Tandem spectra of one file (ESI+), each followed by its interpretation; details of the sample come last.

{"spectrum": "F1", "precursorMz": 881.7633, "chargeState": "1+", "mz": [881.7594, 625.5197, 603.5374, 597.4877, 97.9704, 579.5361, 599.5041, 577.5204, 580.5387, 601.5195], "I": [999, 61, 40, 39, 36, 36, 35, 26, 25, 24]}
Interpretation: C55H102NaO6+; most likely C55H102O6 as [M+Na]+. No structure assigned. Class: Glycerolipids. (p = 0.92). RT 1026 s. CE 25.
Peak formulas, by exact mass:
577.5204 = C35H70NaO4+
579.5361 = C35H72NaO4+
599.5041 = C37H68NaO4+
601.5195 = C37H70NaO4+
625.5197 = C39H70NaO4+
881.7594 = C55H102NaO6+ (precursor)

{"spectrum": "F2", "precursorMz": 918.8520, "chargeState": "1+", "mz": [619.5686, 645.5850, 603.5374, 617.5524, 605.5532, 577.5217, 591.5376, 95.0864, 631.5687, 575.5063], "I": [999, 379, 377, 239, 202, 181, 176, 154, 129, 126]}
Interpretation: triacylglycerol; TG 55:2; C58H108O6; [M+NH4]+. Only the total of carbons and double bonds is known. RT 1046 s. CE 25.
Peak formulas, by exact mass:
95.0864 = C7H11+
575.5063 = C37H67O4+
577.5217 = C37H69O4+
591.5376 = C38H71O4+
603.5374 = C39H71O4+
605.5532 = C39H73O4+
631.5687 = C41H75O4+
645.5850 = C42H77O4+

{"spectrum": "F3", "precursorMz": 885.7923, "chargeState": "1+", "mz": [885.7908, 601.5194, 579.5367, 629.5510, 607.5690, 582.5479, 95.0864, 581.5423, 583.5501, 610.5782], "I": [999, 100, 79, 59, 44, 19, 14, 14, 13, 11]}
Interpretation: Ion formula probably C55H106NaO6+. RT 1057 s. CE 25.
Peak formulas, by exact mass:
95.0864 = C7H11+
579.5367 = C35H72NaO4+
601.5194 = C37H70NaO4+
629.5510 = C39H74NaO4+
885.7908 = C55H106NaO6+ (precursor)

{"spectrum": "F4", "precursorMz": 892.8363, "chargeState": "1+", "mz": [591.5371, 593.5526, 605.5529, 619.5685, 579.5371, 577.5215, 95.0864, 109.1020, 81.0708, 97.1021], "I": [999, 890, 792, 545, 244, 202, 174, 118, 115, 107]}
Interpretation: [M+NH4]+ of TG 53:1, C56H106O6 (rule-based lipid annotation). RT 1046 s. CE 25.
Peak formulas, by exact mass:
81.0708 = C6H9+
95.0864 = C7H11+
97.1021 = C7H13+
109.1020 = C8H13+
577.5215 = C37H69O4+

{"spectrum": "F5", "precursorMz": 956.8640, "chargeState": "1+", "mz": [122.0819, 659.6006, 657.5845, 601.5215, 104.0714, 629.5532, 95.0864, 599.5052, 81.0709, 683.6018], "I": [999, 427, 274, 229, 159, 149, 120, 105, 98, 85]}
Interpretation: The ion is C59H115NNaO6+. This ion alone may not settle the call. (p = 0.92). RT 1042 s. CE 25.
Peak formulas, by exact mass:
81.0709 = C6H9+
95.0864 = C7H11+
104.0714 = C4H10NO2+
122.0819 = C4H12NO3+
599.5052 = C37H68NaO4+
601.5215 = C37H70NaO4+
629.5532 = C39H74NaO4+
657.5845 = C41H78NaO4+
683.6018 = C43H80NaO4+

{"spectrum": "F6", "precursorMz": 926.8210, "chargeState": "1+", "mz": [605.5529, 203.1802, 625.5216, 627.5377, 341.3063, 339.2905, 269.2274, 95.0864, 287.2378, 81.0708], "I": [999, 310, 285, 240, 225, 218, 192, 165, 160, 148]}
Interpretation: triacylglycerol; TG 56:5; C59H104O6; [M+NH4]+. RT 1020 s. CE 25.
Peak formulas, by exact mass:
81.0708 = C6H9+
95.0864 = C7H11+
203.1802 = C15H23+
605.5529 = C39H73O4+
627.5377 = C41H71O4+

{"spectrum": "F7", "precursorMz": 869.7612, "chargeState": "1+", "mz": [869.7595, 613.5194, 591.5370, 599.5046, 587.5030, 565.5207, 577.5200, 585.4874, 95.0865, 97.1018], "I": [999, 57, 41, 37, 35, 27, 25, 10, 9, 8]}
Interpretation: C54H102NaO6+; most likely C54H102O6 as [M+Na]+. No structure assigned. (p = 0.98). RT 1033 s. CE 25.
Peak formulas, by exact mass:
95.0865 = C7H11+
97.1018 = C7H13+
565.5207 = C34H70NaO4+
577.5200 = C35H70NaO4+
591.5370 = C36H72NaO4+
599.5046 = C37H68NaO4+
613.5194 = C38H70NaO4+
869.7595 = C54H102NaO6+ (precursor)

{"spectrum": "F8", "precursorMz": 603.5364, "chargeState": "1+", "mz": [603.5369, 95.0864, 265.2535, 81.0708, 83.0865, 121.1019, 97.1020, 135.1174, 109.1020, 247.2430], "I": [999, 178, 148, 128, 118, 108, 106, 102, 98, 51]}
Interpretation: C39H71O4+; most likely C39H72O5 as [M+H-H2O]+. No structure assigned. Class: Glycerolipids. (p = 0.94). RT 1023 s. CE 25.
Peak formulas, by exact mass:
81.0708 = C6H9+
83.0865 = C6H11+
95.0864 = C7H11+
97.1020 = C7H13+
109.1020 = C8H13+
121.1019 = C9H13+
135.1174 = C10H15+
603.5369 = C39H71O4+ (precursor)

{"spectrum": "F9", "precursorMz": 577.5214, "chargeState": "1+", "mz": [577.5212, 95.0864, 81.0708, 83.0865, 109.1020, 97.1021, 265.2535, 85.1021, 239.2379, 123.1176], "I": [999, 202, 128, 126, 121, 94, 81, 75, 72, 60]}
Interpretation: The ion is C37H69O4+. Class: Glycerolipids. (p = 1.00). RT 1039 s. CE 25.
Peak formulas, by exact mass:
81.0708 = C6H9+
83.0865 = C6H11+
85.1021 = C6H13+
95.0864 = C7H11+
97.1021 = C7H13+
109.1020 = C8H13+
123.1176 = C9H15+
577.5212 = C37H69O4+ (precursor)

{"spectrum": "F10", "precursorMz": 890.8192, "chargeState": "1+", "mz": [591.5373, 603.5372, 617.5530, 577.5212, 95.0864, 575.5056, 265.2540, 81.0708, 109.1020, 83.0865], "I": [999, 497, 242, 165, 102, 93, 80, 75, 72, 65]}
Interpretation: triacylglycerol; TG 53:2; C56H104O6; [M+NH4]+. Only the total of carbons and double bonds is known. RT 1029 s. CE 25.
Peak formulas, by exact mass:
81.0708 = C6H9+
83.0865 = C6H11+
95.0864 = C7H11+
109.1020 = C8H13+
265.2540 = C18H33O+
591.5373 = C38H71O4+
617.5530 = C40H73O4+

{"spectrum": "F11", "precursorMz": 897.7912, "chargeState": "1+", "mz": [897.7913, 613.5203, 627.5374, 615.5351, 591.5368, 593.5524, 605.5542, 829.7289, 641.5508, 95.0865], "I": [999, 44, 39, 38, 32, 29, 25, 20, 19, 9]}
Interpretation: C56H106NaO6+; most likely C56H106O6 as [M+Na]+. No structure assigned. Class: Glycerolipids. (p = 0.97). RT 1049 s. CE 25.
Peak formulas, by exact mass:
95.0865 = C7H11+
591.5368 = C36H72NaO4+
593.5524 = C36H74NaO4+
613.5203 = C38H70NaO4+
615.5351 = C38H72NaO4+
627.5374 = C39H72NaO4+
641.5508 = C40H74NaO4+
897.7913 = C56H106NaO6+ (precursor)

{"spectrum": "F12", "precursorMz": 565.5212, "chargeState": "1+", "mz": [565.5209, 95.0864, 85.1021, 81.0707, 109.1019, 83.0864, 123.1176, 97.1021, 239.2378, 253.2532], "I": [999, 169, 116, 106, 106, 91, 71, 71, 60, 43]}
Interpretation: The ion is C36H69O4+. Class: Glycerolipids. (p = 1.00). RT 1034 s. CE 25.
Peak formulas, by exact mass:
81.0707 = C6H9+
83.0864 = C6H11+
85.1021 = C6H13+
95.0864 = C7H11+
97.1021 = C7H13+
109.1019 = C8H13+
123.1176 = C9H15+
565.5209 = C36H69O4+ (precursor)

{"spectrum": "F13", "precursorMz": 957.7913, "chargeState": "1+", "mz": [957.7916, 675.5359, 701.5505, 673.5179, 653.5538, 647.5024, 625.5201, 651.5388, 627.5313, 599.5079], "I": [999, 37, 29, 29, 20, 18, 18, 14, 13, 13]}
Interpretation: C61H106NaO6+; most likely C61H106O6 as [M+Na]+. No structure assigned. Class: Glycerolipids. (p = 0.92). RT 1018 s. CE 25.
Peak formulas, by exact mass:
625.5201 = C39H70NaO4+
675.5359 = C43H72NaO4+
957.7916 = C61H106NaO6+ (precursor)

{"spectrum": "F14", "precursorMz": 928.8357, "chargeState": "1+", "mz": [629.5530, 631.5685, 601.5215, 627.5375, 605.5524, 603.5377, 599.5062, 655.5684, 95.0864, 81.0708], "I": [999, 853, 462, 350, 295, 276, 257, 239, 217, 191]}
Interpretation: [M+NH4]+ of TG 56:4, C59H106O6 (rule-based lipid annotation). RT 1027 s. CE 25.
Peak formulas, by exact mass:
81.0708 = C6H9+
95.0864 = C7H11+
599.5062 = C39H67O4+
603.5377 = C39H71O4+
627.5375 = C41H71O4+

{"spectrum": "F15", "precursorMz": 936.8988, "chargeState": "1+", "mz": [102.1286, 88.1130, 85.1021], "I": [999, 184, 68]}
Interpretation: The ion is C59H118NO6+. Class: Glycerolipids. (p = 0.99). RT 1046 s. CE 25.
Peak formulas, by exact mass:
85.1021 = C6H13+

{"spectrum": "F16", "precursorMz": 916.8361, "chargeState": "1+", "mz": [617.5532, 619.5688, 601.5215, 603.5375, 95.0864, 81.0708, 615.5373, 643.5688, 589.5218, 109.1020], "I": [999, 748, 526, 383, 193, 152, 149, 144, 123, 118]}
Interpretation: Lipid: TG 55:3 (C58H106O6, [M+NH4]+). RT 1034 s. CE 25.
Peak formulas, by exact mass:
81.0708 = C6H9+
95.0864 = C7H11+
109.1020 = C8H13+
589.5218 = C38H69O4+
603.5375 = C39H71O4+
615.5373 = C40H71O4+
617.5532 = C40H73O4+
619.5688 = C40H75O4+
643.5688 = C42H75O4+

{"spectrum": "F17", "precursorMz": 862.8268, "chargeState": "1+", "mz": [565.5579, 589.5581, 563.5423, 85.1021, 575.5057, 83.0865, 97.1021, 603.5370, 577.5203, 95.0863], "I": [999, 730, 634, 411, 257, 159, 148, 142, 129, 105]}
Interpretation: Ion formula probably C55H108NO5+. RT 1048 s. CE 25.
Peak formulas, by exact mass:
83.0865 = C6H11+
85.1021 = C6H13+
95.0863 = C7H11+
97.1021 = C7H13+
563.5423 = C37H71O3+
565.5579 = C37H73O3+
589.5581 = C39H73O3+

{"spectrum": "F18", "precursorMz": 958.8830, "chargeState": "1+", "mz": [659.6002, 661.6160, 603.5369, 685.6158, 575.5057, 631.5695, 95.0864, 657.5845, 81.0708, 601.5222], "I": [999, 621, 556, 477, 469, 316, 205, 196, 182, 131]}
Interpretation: Ion formula probably C61H116NO6+. RT 1053 s. CE 25.
Peak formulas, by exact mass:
81.0708 = C6H9+
95.0864 = C7H11+
601.5222 = C39H69O4+
631.5695 = C41H75O4+
657.5845 = C43H77O4+
659.6002 = C43H79O4+
661.6160 = C43H81O4+

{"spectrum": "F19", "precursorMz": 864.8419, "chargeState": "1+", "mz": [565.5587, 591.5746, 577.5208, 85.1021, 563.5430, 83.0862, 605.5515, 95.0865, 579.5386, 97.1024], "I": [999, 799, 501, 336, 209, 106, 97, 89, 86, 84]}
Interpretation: C55H110NO5+; most likely C55H106O5 as [M+NH4]+. No structure assigned. (p = 0.99). RT 1063 s. CE 25.
Peak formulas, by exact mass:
83.0862 = C6H11+
85.1021 = C6H13+
95.0865 = C7H11+
97.1024 = C7H13+
563.5430 = C37H71O3+
565.5587 = C37H73O3+
579.5386 = C37H71O4+
591.5746 = C39H75O3+

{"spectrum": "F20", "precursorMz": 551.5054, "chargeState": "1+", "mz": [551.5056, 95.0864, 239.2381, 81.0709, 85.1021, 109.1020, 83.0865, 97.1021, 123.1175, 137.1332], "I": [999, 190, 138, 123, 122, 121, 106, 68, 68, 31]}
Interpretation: The ion is C35H67O4+. Class: Glycerolipids. (p = 1.00). RT 1044 s. CE 25.
Peak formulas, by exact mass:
81.0709 = C6H9+
83.0865 = C6H11+
85.1021 = C6H13+
95.0864 = C7H11+
97.1021 = C7H13+
109.1020 = C8H13+
123.1175 = C9H15+
137.1332 = C10H17+
239.2381 = C16H31O+
551.5056 = C35H67O4+ (precursor)

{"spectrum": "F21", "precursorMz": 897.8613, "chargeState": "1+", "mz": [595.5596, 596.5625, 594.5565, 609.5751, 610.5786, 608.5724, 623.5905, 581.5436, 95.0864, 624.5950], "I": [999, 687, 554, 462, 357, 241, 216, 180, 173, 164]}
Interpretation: The ion is C55H113N2O6+. This ion alone may not settle the call. (p = 0.96). RT 1063 s. CE 25.
Peak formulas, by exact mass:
95.0864 = C7H11+

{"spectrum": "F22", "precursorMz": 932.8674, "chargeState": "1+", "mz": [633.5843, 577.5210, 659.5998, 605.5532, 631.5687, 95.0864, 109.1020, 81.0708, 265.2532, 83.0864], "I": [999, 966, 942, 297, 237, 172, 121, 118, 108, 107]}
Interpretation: [M+NH4]+ of TG 56:2, C59H110O6 (rule-based lipid annotation). Sum composition; the individual chains are not resolved. RT 1051 s. CE 25.
Peak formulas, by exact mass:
81.0708 = C6H9+
83.0864 = C6H11+
95.0864 = C7H11+
109.1020 = C8H13+
605.5532 = C39H73O4+
631.5687 = C41H75O4+

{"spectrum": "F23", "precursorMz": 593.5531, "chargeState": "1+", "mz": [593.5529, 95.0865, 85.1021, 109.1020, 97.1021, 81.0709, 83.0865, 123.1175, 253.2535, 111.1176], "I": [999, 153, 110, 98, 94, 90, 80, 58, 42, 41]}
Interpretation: The ion is C38H73O4+. Class: Glycerolipids. (p = 1.00). RT 1049 s. CE 25.
Peak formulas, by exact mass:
81.0709 = C6H9+
83.0865 = C6H11+
85.1021 = C6H13+
95.0865 = C7H11+
97.1021 = C7H13+
109.1020 = C8H13+
111.1176 = C8H15+
123.1175 = C9H15+
593.5529 = C38H73O4+ (precursor)

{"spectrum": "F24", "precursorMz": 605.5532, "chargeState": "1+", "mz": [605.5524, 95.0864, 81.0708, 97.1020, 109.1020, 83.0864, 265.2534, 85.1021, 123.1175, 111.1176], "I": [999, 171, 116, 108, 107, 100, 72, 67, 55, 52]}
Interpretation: The ion is C39H73O4+. Class: Glycerolipids. (p = 1.00). RT 1039 s. CE 25.
Peak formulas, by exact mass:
81.0708 = C6H9+
83.0864 = C6H11+
85.1021 = C6H13+
95.0864 = C7H11+
97.1020 = C7H13+
109.1020 = C8H13+
111.1176 = C8H15+
123.1175 = C9H15+
605.5524 = C39H73O4+ (precursor)

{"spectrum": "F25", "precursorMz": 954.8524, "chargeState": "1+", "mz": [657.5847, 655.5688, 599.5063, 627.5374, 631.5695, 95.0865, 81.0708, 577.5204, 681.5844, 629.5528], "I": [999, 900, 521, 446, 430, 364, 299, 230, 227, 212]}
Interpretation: triacylglycerol; TG 58:5; C61H108O6; [M+NH4]+. RT 1028 s. CE 25.
Peak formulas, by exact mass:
81.0708 = C6H9+
95.0865 = C7H11+
599.5063 = C39H67O4+
627.5374 = C41H71O4+
631.5695 = C41H75O4+
655.5688 = C43H75O4+
657.5847 = C43H77O4+

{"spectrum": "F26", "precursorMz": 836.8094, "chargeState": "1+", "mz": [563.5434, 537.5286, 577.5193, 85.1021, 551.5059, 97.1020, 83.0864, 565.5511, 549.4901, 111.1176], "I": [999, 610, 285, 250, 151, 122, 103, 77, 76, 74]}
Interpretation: C53H106NO5+; most likely C53H102O5 as [M+NH4]+. No structure assigned. Class: Glycerolipids. (p = 0.99). RT 1050 s. CE 25.
Peak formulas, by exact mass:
83.0864 = C6H11+
85.1021 = C6H13+
97.1020 = C7H13+
111.1176 = C8H15+
537.5286 = C35H69O3+
551.5059 = C35H67O4+
563.5434 = C37H71O3+

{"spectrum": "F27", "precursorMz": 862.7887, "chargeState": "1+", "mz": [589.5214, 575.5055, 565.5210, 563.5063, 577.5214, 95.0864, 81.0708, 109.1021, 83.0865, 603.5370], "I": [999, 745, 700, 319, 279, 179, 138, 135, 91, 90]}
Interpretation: Lipid: TG 51:2 (C54H100O6, [M+NH4]+). Sum composition; the individual chains are not resolved. RT 1019 s. CE 25.
Peak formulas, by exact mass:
81.0708 = C6H9+
83.0865 = C6H11+
95.0864 = C7H11+
109.1021 = C8H13+
563.5063 = C36H67O4+

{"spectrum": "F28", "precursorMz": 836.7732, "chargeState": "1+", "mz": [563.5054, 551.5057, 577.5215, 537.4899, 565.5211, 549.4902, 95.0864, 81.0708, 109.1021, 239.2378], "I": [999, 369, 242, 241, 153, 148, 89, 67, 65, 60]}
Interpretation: [M+NH4]+ of TG 49:1, C52H98O6 (rule-based lipid annotation). RT 1019 s. CE 25.
Peak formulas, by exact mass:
81.0708 = C6H9+
95.0864 = C7H11+
109.1021 = C8H13+
549.4902 = C35H65O4+
577.5215 = C37H69O4+

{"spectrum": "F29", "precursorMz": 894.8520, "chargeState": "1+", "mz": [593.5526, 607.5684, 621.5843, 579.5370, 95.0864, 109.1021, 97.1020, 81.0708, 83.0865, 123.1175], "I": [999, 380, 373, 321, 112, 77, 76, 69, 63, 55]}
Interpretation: [M+NH4]+ of TG 53:0, C56H108O6 (rule-based lipid annotation). RT 1057 s. CE 25.
Peak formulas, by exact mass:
81.0708 = C6H9+
83.0865 = C6H11+
95.0864 = C7H11+
97.1020 = C7H13+
109.1021 = C8H13+
123.1175 = C9H15+
621.5843 = C40H77O4+

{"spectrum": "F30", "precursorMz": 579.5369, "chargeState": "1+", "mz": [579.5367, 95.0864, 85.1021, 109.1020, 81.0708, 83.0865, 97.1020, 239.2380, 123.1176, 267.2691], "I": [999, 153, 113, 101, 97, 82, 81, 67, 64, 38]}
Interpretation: The ion is C37H71O4+. (p = 0.99). RT 1053 s. CE 25.
Peak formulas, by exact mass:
81.0708 = C6H9+
83.0865 = C6H11+
85.1021 = C6H13+
95.0864 = C7H11+
97.1020 = C7H13+
109.1020 = C8H13+
123.1176 = C9H15+
239.2380 = C16H31O+
579.5367 = C37H71O4+ (precursor)

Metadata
Organism: Mus musculus
Mass spectrometer: Thermo Q Exactive Plus Orbitrap
Study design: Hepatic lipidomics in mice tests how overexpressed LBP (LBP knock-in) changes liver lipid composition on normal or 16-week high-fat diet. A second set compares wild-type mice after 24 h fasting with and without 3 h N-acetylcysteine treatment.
Treatment: normal diet
Method: positive mode, reversed phase C18
Time: 16 weeks
Genotype: LBP overexpression knock-in (LBP KI/KI)
Material: liver
Title: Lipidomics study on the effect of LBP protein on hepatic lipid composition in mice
